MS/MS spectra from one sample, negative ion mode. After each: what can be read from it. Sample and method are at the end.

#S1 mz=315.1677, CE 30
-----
73.041: 63 C2H5N2O-
74.025: 28 C2H4NO2-
87.057: 18 C3H7N2O-
88.040: 100 C3H6NO2-
101.073: 4 C4H9N2O-
127.051: 5 C5H7N2O2-
129.104: 5 C6H13N2O-
145.062: 6 C5H9N2O3-
150.838: 4
152.072: 12 C8H10NO2-
166.088: 9 C9H12NO2-
168.031: 6 C7H6NO4-
200.140: 8 C9H18N3O2-
201.125: 18 C9H17N2O3-
214.156: 20 C10H20N3O2-
226.121: 13
271.179: 17 C12H23N4O3- (CO2 lost)
281.115: 9
315.168: 96 precursor
-----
Ion C13H23N4O5-, likely [M-H]- of C13H24N4O5; structure open. Confidence 0.99. RT = 168 s

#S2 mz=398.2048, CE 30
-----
74.025: 60 C2H4NO2-
114.019: 3 C4H4NO3-
127.051: 9 C5H7N2O2-
144.078: 20 C5H10N3O2-
145.062: 4 C5H9N2O3-
153.068: 2 C7H9N2O2-
155.083: 8 C7H11N2O2-
158.093: 4 C6H12N3O2-
173.093: 3 C7H13N2O3-
178.088: 3 C10H12NO2-
184.108: 2 C8H14N3O2-
198.126: 6
224.105: 3 C10H14N3O3-
226.156: 50 C11H20N3O2-
226.949: 5
242.118: 3
270.146: 25 C12H20N3O4-
279.182: 3
283.179: 3
323.172: 17 C15H23N4O4- (C2H5NO2 lost)
354.215: 7 C16H28N5O4- (CO2 lost)
358.859: 2
398.205: 100 precursor
-----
Ion C17H28N5O6-, likely [M-H]- of C17H29N5O6; structure open. Class: Polypeptides. Confidence 0.99. RT = 168 s.
Ranked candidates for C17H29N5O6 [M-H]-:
  19% CC(N)C(=O)NCC(=O)N1CCCC1C(=O)NC(C(=O)NCC(=O)O)C(C)C (in silico)
  81% none of these

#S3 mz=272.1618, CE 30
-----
74.025: 3
87.056: 2
88.040: 100 C3H6NO2-
109.930: 2
157.135: 4
183.078: 4
183.114: 21 C9H15N2O2- (C3H7NO2 lost)
187.109: 4
200.141: 4
228.172: 11 C11H22N3O2- (CO2 lost)
272.161: 31 precursor
-----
The ion is C12H22N3O4-. Possibly formed in the source. Confidence 1.00. RT = 169 s

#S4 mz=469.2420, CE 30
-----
74.025: 11 C2H4NO2-
78.959: 34
96.970: 3
100.004: 2
114.056: 7 C5H8NO2-
123.057: 4 C6H7N2O-
125.036: 5 C5H5N2O2-
126.020: 22 C5H4NO3-
127.051: 16 C5H7N2O2-
128.036: 5 C5H6NO3-
129.104: 8 C6H13N2O-
150.042: 3
167.046: 15 C7H7N2O3-
169.098: 17 C8H13N2O2-
171.078: 80 C7H11N2O3-
176.996: 3
184.073: 3
184.110: 3 C8H14N3O2-
186.125: 26 C8H16N3O2-
187.109: 10 C8H15N2O3-
195.007: 4
200.141: 5 C9H18N3O2-
224.104: 13 C10H14N3O3-
242.116: 3
255.147: 2
282.109: 7 C12H16N3O5-
297.157: 12 C13H21N4O4-
299.137: 2
306.050: 2
310.188: 2
315.167: 4 C13H23N4O5-
321.050: 4
323.173: 2
354.220: 5
425.251: 3
469.242: 100 precursor
-----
Ion C20H33N6O7-, likely [M-H]- of C20H34N6O7; structure open. Class: Polypeptides. Confidence 0.97. RT = 169 s

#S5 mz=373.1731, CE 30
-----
73.041: 14 C2H5N2O-
74.025: 40 C2H4NO2-
75.089: 6
88.040: 10 C3H6NO2-
96.009: 7 C4H2NO2-
98.025: 10 C4H4NO2-
127.052: 16 C5H7N2O2-
128.035: 62 C5H6NO3-
131.046: 12 C4H7N2O3-
144.078: 17 C5H10N3O2-
145.062: 12 C5H9N2O3-
146.047: 14 C5H8NO4-
166.088: 16 C9H12NO2-
166.116: 6
169.100: 9
183.114: 13 C9H15N2O2-
185.058: 7 C7H9N2O4-
187.109: 14 C8H15N2O3-
201.834: 6
209.097: 7
226.962: 11
240.135: 11 C11H18N3O3-
244.130: 44 C10H18N3O4-
257.163: 10 C11H21N4O3-
281.114: 74 C13H17N2O5- (C2H8N2O2 lost)
294.146: 18 C14H20N3O4- (CH5NO3 lost)
314.949: 7
329.184: 9 C14H25N4O5- (CO2 lost)
338.135: 100 C15H20N3O6- (H2O + NH3 lost)
338.181: 9
355.163: 13 C15H23N4O6- (H2O lost)
-----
The ion is C15H25N4O7-. Confidence 0.94. RT = 169 s

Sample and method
Sample origin: Lacticaseibacillus casei
Acquired on: Thermo Orbitrap Exploris 120
Sample metadata: genotype: evolved strain; material: bacterial cells; dose: 1.5 mM; time: 2 hours; method: negative ion mode, reversed phase; treatment: hydrogen peroxide oxidative stress; medium: MRS
Data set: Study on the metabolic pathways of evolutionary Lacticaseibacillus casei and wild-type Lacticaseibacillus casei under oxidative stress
